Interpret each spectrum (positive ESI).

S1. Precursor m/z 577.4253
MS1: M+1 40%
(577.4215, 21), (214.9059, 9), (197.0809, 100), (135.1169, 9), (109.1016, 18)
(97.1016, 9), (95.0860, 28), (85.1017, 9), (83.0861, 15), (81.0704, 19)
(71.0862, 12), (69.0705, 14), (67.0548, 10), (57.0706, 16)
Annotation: Composition C38H57O4+; not identified further. Likely class: Prenol lipids. (p = 0.96). Observed at 12.9 min.
Fragment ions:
57.0706 C4H9+
67.0548 C5H7+
69.0705 C5H9+
71.0862 C5H11+
81.0704 C6H9+
83.0861 C6H11+
85.1017 C6H13+
95.0860 C7H11+
97.1016 C7H13+
109.1016 C8H13+
135.1169 C10H15+
197.0809 C10H13O4+
577.4215 C38H57O4+ precursor

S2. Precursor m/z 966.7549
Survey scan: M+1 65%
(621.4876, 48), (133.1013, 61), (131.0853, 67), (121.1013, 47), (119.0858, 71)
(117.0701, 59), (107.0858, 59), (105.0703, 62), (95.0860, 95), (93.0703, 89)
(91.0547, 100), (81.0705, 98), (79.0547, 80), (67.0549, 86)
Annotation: Likely formula C63H96O6 ([M+NH4]+, ion C63H100NO6+). Likely class: Glycerolipids. (p = 0.99). Observed at 13.0 min.
Fragment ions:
67.0549 C5H7+
79.0547 C6H7+
81.0705 C6H9+
91.0547 C7H7+
93.0703 C7H9+
95.0860 C7H11+
105.0703 C8H9+
107.0858 C8H11+
117.0701 C9H9+
119.0858 C9H11+
121.1013 C9H13+
131.0853 C10H11+
133.1013 C10H13+
621.4876 C41H65O4+

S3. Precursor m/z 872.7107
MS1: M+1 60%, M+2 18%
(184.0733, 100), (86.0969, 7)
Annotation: Level 3: PC 42:1 | C50H98NO8P | [M+H]+. Sum composition; the individual chains are not resolved. Observed at 12.7 min.
Fragment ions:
86.0969 C5H12N+
184.0733 C5H15NO4P+

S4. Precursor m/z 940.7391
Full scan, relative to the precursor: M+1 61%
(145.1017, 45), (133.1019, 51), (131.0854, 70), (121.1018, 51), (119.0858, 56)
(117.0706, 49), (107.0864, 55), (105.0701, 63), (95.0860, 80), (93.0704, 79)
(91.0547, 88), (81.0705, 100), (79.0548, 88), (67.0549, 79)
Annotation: Best ion formula, uncertain: C61H98NO6+. Observed at 13.0 min.
Fragment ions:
67.0549 C5H7+
79.0548 C6H7+
81.0705 C6H9+
91.0547 C7H7+
93.0704 C7H9+
95.0860 C7H11+
105.0701 C8H9+
107.0864 C8H11+
117.0706 C9H9+
119.0858 C9H11+
121.1018 C9H13+
131.0854 C10H11+
133.1019 C10H13+
145.1017 C11H13+

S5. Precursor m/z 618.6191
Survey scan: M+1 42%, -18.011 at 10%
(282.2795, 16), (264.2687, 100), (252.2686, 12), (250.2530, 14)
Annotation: Cer 18:1;O2/23:0, C41H81NO3, [M+H-H2O]+; ceramide by its class-specific fragments. Observed at 12.8 min.
Fragment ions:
250.2530 C17H32N+
252.2686 C17H34N+
264.2687 C18H34N+
282.2795 C18H36NO+

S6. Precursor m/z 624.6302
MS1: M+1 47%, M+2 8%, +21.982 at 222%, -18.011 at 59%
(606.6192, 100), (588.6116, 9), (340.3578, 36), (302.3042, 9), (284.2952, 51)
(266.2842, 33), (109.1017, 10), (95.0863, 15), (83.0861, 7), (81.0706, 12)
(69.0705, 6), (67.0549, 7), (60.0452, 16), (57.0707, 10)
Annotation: Tentative: Cer 40:0;O2 (C40H81NO3, [M+H]+). Compound class: ceramide. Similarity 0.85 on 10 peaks. Observed at 12.6 min.
Fragment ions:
95.0863 C7H11+
109.1017 C8H13+
266.2842 C18H36N+
284.2952 C18H38NO+
340.3578 C22H46NO+
588.6116 C40H78NO+ loss of 2 H2O
606.6192 C40H80NO2+ loss of H2O

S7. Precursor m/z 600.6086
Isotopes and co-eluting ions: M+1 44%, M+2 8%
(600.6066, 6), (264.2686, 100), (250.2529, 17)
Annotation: Best ion formula, uncertain: C41H78NO+. Another ion of the same compound would help confirm this. (p = 0.83). Observed at 12.7 min.
Fragment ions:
250.2529 C17H32N+
264.2686 C18H34N+
600.6066 C41H78NO+ precursor

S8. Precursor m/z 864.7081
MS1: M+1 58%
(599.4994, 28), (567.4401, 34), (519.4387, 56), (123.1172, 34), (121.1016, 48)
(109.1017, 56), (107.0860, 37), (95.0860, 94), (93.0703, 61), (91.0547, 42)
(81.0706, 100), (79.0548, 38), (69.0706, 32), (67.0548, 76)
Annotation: [M+NH4]+ of TG 52:8, C55H90O6 (rule-based lipid annotation). Observed at 13.0 min.
Fragment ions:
67.0548 C5H7+
69.0706 C5H9+
79.0548 C6H7+
81.0706 C6H9+
91.0547 C7H7+
93.0703 C7H9+
95.0860 C7H11+
107.0860 C8H11+
109.1017 C8H13+
121.1016 C9H13+
123.1172 C9H15+

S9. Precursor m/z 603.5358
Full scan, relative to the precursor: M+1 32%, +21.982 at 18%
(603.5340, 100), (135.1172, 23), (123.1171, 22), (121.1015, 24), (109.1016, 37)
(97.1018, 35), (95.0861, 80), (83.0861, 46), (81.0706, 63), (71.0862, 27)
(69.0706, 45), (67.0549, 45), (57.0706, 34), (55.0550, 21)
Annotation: Likely formula C39H72O5 ([M+H-H2O]+, ion C39H71O4+). Likely class: Glycerolipids. (p = 0.95). Observed at 12.6 min.
Fragment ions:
55.0550 C4H7+
57.0706 C4H9+
67.0549 C5H7+
69.0706 C5H9+
71.0862 C5H11+
81.0706 C6H9+
83.0861 C6H11+
95.0861 C7H11+
97.1018 C7H13+
109.1016 C8H13+
121.1015 C9H13+
123.1171 C9H15+
135.1172 C10H15+
603.5340 C39H71O4+ precursor

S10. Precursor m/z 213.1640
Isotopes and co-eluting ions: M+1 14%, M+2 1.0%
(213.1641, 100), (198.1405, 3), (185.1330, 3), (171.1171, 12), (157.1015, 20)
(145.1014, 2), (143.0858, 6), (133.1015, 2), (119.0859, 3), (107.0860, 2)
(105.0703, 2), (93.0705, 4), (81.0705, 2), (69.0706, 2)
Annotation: Composition C16H21+; not identified further. (p = 1.00). Observed at 12.5 min.
Fragment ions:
69.0706 C5H9+
81.0705 C6H9+
93.0705 C7H9+
105.0703 C8H9+
107.0860 C8H11+
119.0859 C9H11+ loss of C7H10
133.1015 C10H13+ loss of C6H8
143.0858 C11H11+ loss of C5H10
145.1014 C11H13+ loss of C5H8
157.1015 C12H13+ loss of C4H8
171.1171 C13H15+ loss of C3H6
185.1330 C14H17+ loss of C2H4
198.1405 C15H18+•
213.1641 C16H21+ precursor

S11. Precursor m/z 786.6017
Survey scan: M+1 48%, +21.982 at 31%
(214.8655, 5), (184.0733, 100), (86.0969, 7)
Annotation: Fragments are those of a phosphatidylcholine. Mass fits PC 36:2, C44H84NO8P, as [M+H]+. Observed at 12.7 min.
Fragment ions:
86.0969 C5H12N+
184.0733 C5H15NO4P+

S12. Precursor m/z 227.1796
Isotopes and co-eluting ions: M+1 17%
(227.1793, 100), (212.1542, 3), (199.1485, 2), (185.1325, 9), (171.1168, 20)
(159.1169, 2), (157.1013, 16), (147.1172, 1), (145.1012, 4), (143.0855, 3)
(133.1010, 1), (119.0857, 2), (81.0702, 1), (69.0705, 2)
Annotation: Composition C17H23+; not identified further. (p = 1.00). Observed at 12.6 min.
Fragment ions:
69.0705 C5H9+
81.0702 C6H9+
119.0857 C9H11+
133.1010 C10H13+ loss of C7H10
143.0855 C11H11+ loss of C6H12
145.1012 C11H13+ loss of C6H10
147.1172 C11H15+ loss of C6H8
157.1013 C12H13+ loss of C5H10
159.1169 C12H15+ loss of C5H8
171.1168 C13H15+ loss of C4H8
185.1325 C14H17+ loss of C3H6
199.1485 C15H19+ loss of C2H4
227.1793 C17H23+ precursor
Candidates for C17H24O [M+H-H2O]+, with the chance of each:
1,1,4a,6-tetramethyl-3,4,9,9a-tetrahydro-2H-fluoren-9-ol, Cc1ccc2c(c1)C1(C)CCCC(C)(C)C1C2O (0.24)
1,4a,7-trimethyl-2,3,4,9,10,10a-hexahydrophenanthren-1-ol, Cc1ccc2c(c1)CCC1C(C)(O)CCCC21C (0.04)
1,4a,6-trimethyl-2,3,4,9,10,10a-hexahydrophenanthren-1-ol, Cc1ccc2c(c1)C1(C)CCCC(C)(O)C1CC2 (0.04)
Cc1ccc2c(c1)CCC(C)(O)CCC1(C)CC21 (0.03)
1,1,4a,9-tetramethyl-2,3,4,9a-tetrahydrofluoren-9-ol, CC1(C)CCCC2(C)c3ccccc3C(C)(O)C12 (0.03)
not listed (0.62)

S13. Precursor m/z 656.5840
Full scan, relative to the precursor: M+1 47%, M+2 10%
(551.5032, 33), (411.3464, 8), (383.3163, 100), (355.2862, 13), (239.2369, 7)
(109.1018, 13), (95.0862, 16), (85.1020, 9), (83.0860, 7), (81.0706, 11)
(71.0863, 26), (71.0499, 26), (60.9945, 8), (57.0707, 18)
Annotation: Likely formula C39H74O6 ([M+NH4]+, ion C39H78NO6+). Likely class: Glycerolipids. (p = 0.99). Observed at 12.5 min.
Fragment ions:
57.0707 C4H9+
71.0499 C4H7O+
71.0863 C5H11+
81.0706 C6H9+
83.0860 C6H11+
85.1020 C6H13+
95.0862 C7H11+
109.1018 C8H13+
239.2369 C16H31O+
355.2862 C21H39O4+
383.3163 C23H43O4+
551.5032 C35H67O4+

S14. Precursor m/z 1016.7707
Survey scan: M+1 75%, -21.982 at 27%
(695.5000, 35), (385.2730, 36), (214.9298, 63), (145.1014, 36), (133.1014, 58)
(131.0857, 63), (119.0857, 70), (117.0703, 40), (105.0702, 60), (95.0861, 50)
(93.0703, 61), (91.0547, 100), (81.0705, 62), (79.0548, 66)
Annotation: Likely formula C67H98O6 ([M+NH4]+, ion C67H102NO6+). Likely class: Glycerolipids. (p = 0.97). Observed at 13.0 min.
Fragment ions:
79.0548 C6H7+
81.0705 C6H9+
91.0547 C7H7+
93.0703 C7H9+
95.0861 C7H11+
105.0702 C8H9+
117.0703 C9H9+
119.0857 C9H11+
131.0857 C10H11+
133.1014 C10H13+
145.1014 C11H13+

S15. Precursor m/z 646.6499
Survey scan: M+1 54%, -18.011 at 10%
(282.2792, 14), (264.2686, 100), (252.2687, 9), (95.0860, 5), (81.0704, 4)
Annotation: Lipid: Cer 18:1;O2/25:0 (C43H85NO3, [M+H-H2O]+). Observed at 13.0 min.
Fragment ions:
81.0704 C6H9+
95.0860 C7H11+
252.2687 C17H34N+
264.2686 C18H34N+
282.2792 C18H36NO+

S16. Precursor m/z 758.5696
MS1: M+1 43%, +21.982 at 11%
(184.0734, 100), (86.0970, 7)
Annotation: [M+H]+ of PC 34:2, C42H80NO8P. (p = 0.97). Observed at 12.5 min.
Fragment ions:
86.0970 C5H12N+
184.0734 C5H15NO4P+

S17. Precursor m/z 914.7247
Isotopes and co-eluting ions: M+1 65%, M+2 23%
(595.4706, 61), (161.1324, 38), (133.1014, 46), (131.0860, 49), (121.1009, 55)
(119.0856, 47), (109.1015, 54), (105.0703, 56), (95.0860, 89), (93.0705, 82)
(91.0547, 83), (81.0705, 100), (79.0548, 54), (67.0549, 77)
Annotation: triacylglycerol; TG 56:11; C59H92O6; [M+NH4]+. Sum composition; the individual chains are not resolved. Observed at 12.7 min.
Fragment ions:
67.0549 C5H7+
79.0548 C6H7+
81.0705 C6H9+
91.0547 C7H7+
93.0705 C7H9+
95.0860 C7H11+
105.0703 C8H9+
109.1015 C8H13+
119.0856 C9H11+
121.1009 C9H13+
131.0860 C10H11+
133.1014 C10H13+
161.1324 C12H17+

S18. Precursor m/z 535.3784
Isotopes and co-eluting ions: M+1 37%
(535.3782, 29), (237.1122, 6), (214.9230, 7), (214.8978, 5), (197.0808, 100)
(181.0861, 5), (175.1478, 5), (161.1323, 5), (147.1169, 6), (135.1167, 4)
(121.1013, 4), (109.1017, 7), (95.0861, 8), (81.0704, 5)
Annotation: Best ion formula, uncertain: C35H51O4+. (p = 0.69). Observed at 12.9 min.
Fragment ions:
81.0704 C6H9+
95.0861 C7H11+
109.1017 C8H13+
121.1013 C9H13+
135.1167 C10H15+
147.1169 C11H15+
161.1323 C12H17+
175.1478 C13H19+
181.0861 C10H13O3+
197.0808 C10H13O4+
237.1122 C13H17O4+
535.3782 C35H51O4+ precursor

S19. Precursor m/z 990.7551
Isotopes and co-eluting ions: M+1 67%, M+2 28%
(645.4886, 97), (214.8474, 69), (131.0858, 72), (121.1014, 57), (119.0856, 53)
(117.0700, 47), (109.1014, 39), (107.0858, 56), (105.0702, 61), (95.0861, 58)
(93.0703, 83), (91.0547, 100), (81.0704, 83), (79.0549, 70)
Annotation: Composition C65H100NO6+; not identified further. Likely class: Glycerolipids. (p = 0.99). Observed at 12.8 min.
Fragment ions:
79.0549 C6H7+
81.0704 C6H9+
91.0547 C7H7+
93.0703 C7H9+
95.0861 C7H11+
105.0702 C8H9+
107.0858 C8H11+
109.1014 C8H13+
117.0700 C9H9+
119.0856 C9H11+
121.1014 C9H13+
131.0858 C10H11+
645.4886 C43H65O4+

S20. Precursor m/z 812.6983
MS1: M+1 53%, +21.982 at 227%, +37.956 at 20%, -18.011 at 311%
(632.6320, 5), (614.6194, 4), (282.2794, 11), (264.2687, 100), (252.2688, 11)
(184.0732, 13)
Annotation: [M+H]+ of HexCer 18:1;O2/24:0, C48H93NO8 (rule-based lipid annotation). Observed at 12.5 min.
Fragment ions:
252.2688 C17H34N+
264.2687 C18H34N+
282.2794 C18H36NO+

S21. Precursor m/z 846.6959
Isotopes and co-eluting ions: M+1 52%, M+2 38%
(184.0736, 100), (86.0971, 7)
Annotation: [M+H]+ of PC 40:0, C48H96NO8P (rule-based lipid annotation). Observed at 12.7 min.
Fragment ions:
86.0971 C5H12N+
184.0736 C5H15NO4P+

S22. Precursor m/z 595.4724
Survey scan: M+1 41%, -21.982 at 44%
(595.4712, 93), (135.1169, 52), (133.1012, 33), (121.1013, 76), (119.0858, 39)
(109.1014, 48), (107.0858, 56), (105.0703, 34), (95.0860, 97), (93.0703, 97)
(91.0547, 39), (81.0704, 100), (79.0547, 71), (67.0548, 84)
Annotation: Composition C39H63O4+; not identified further. Likely class: Glycerolipids. (p = 1.00). Observed at 13.1 min.
Fragment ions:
67.0548 C5H7+
79.0547 C6H7+
81.0704 C6H9+
91.0547 C7H7+
93.0703 C7H9+
95.0860 C7H11+
105.0703 C8H9+
107.0858 C8H11+
109.1014 C8H13+
119.0858 C9H11+
121.1013 C9H13+
133.1012 C10H13+
135.1169 C10H15+
595.4712 C39H63O4+ precursor

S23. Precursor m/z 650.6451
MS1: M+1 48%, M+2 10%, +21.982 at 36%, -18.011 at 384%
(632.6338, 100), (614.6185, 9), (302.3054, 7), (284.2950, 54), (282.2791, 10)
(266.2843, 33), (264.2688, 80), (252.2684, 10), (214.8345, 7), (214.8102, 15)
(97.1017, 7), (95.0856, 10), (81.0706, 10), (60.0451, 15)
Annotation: Head-group and chain ions give ceramide: Cer 18:1;O2/24:0, C42H83NO3, [M+H]+. Observed at 12.5 min.
Fragment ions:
60.0451 C2H6NO+
81.0706 C6H9+
95.0856 C7H11+
97.1017 C7H13+
252.2684 C17H34N+
264.2688 C18H34N+
266.2843 C18H36N+
282.2791 C18H36NO+
284.2950 C18H38NO+
302.3054 C18H40NO2+
632.6338 C42H82NO2+ loss of H2O

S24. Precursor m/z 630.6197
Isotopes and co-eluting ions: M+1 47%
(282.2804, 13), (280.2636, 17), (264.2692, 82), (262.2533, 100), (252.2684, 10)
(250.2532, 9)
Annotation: ceramide; Cer 42:2;O2; C42H81NO3; [M+H-H2O]+. Observed at 12.5 min.
Fragment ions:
250.2532 C17H32N+
252.2684 C17H34N+
262.2533 C18H32N+
264.2692 C18H34N+
280.2636 C18H34NO+
282.2804 C18H36NO+

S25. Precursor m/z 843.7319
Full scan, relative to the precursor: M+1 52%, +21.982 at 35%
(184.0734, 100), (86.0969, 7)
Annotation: Lipid: SM 44:1;O2 (C49H99N2O6P, [M+H]+). Observed at 12.8 min.
Fragment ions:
86.0969 C5H12N+
184.0734 C5H15NO4P+

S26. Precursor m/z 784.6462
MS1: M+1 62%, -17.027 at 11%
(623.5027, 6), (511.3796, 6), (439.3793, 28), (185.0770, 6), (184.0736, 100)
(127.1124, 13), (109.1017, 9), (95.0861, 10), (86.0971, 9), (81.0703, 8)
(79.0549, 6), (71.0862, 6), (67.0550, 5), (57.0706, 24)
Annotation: Lipid: TG 46:6 (C49H82O6, [M+NH4]+). Observed at 12.5 min.
Fragment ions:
57.0706 C4H9+
67.0550 C5H7+
71.0862 C5H11+
79.0549 C6H7+
81.0703 C6H9+
95.0861 C7H11+
109.1017 C8H13+
127.1124 C8H15O+
439.3793 C27H51O4+
511.3796 C33H51O4+

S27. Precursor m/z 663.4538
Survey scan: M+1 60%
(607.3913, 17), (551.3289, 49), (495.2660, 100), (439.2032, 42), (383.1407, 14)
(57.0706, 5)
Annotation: [M+H]+, C42H63O4P, CC(C)(C)c1ccc(OP(=O)(Oc2ccc(C(C)(C)C)cc2C(C)(C)C)Oc2ccc(C(C)(C)C)cc2C(C)(C)C)c(C(C)(C)C)c1, Tris(2,4-di-tert-butylphenyl)phosphate [level 2]. (Organic phosphoric acids and derivatives). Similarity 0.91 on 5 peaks. Observed at 12.6 min.
Fragment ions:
383.1407 C22H24O4P+
439.2032 C26H32O4P+
495.2660 C30H40O4P+
551.3289 C34H48O4P+
607.3913 C38H56O4P+ loss of C4H8

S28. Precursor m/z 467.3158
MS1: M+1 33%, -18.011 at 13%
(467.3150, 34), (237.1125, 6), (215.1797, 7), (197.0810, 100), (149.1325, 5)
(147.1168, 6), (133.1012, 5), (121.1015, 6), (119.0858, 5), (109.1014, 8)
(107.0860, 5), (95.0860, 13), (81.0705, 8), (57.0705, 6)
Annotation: Composition C30H43O4+; not identified further. (p = 0.90). Observed at 12.9 min.
Fragment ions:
57.0705 C4H9+
81.0705 C6H9+
95.0860 C7H11+
107.0860 C8H11+
109.1014 C8H13+
119.0858 C9H11+
121.1015 C9H13+
133.1012 C10H13+
147.1168 C11H15+
149.1325 C11H17+
197.0810 C10H13O4+
215.1797 C16H23+
237.1125 C13H17O4+
467.3150 C30H43O4+ precursor

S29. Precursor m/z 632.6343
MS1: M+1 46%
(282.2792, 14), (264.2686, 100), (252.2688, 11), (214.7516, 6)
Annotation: Lipid: Cer 18:1;O2/24:0 (C42H83NO3, [M+H-H2O]+). Double-bond positions are not determined. Observed at 13.0 min.
Fragment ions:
252.2688 C17H34N+
264.2686 C18H34N+
282.2792 C18H36NO+

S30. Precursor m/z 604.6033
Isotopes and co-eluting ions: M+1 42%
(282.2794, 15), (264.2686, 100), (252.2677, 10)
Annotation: Level 3: Cer 18:1;O2/22:0 | C40H79NO3 | [M+H-H2O]+. Observed at 12.5 min.
Fragment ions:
264.2686 C18H34N+
282.2794 C18H36NO+

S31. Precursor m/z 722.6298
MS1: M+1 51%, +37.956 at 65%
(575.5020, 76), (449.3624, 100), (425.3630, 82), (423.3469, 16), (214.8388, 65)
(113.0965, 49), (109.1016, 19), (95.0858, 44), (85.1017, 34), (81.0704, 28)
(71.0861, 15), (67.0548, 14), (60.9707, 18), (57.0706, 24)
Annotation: triacylglycerol; TG 41:2; C44H80O6; [M+NH4]+. Observed at 12.6 min.
Fragment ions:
57.0706 C4H9+
67.0548 C5H7+
71.0861 C5H11+
81.0704 C6H9+
85.1017 C6H13+
95.0858 C7H11+
109.1016 C8H13+
113.0965 C7H13O+
423.3469 C26H47O4+
425.3630 C26H49O4+
449.3624 C28H49O4+

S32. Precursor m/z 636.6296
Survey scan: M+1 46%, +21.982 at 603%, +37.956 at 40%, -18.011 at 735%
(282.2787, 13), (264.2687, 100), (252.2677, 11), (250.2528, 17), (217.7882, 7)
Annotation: [M+H]+ of Cer 18:1;O2/23:0, C41H81NO3 (rule-based lipid annotation). Observed at 12.7 min.
Fragment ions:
250.2528 C17H32N+
264.2687 C18H34N+

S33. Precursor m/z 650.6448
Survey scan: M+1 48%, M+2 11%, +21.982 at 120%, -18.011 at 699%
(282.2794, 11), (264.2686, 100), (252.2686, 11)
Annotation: Cer 18:1;O2/24:0, C42H83NO3, [M+H]+; ceramide by its class-specific fragments. Observed at 12.9 min.
Fragment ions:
252.2686 C17H34N+
264.2686 C18H34N+
282.2794 C18H36NO+

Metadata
Organism or sample type: Mus musculus
Instrument: Thermo Q Exactive HF-X Orbitrap
Study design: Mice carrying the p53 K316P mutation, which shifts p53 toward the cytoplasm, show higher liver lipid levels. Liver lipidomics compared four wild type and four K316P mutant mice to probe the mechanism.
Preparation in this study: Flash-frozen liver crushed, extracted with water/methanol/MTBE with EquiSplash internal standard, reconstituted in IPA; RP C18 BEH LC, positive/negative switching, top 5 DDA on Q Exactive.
Run details: strain: C57BL/6J; genotype: p53 K316P mutant; material: liver; method: reversed phase C18 lipidomics, positive/negative switching; extract: water/methanol/MTBE liquid-liquid partition
Dataset: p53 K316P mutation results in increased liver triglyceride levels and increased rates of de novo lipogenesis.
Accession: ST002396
